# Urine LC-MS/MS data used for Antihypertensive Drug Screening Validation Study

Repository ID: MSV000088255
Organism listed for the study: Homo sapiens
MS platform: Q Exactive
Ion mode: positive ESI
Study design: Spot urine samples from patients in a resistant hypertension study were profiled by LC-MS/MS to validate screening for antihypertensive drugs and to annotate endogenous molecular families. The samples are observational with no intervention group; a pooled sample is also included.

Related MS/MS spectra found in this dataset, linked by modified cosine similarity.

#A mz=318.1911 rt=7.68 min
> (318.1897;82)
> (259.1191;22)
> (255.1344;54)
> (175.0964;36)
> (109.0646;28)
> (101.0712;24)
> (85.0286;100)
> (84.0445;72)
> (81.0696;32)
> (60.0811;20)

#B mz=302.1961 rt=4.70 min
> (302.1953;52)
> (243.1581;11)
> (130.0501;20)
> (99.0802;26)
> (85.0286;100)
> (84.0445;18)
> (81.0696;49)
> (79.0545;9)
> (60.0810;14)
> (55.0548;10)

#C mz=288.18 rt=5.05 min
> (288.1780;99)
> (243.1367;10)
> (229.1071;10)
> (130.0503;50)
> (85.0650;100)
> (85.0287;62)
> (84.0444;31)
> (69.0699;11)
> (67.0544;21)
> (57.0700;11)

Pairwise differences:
B vs C: delta m/z 14.0161, +CH2
A vs B: delta m/z 15.9950, +O

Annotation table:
C: acylcarnitine; CAR 7:1;O; C14H25NO5; [M+H]+.
B: Assigned ions: 85.0286 C4H5O2+, 81.0696 C6H9+. Fragments are those of a acylcarnitine. Mass fits CAR 8:1;O, C15H27NO5, as [M+H]+.
A: Level 3: CAR 8:1;O2 | C15H27NO6 | [M+H]+.
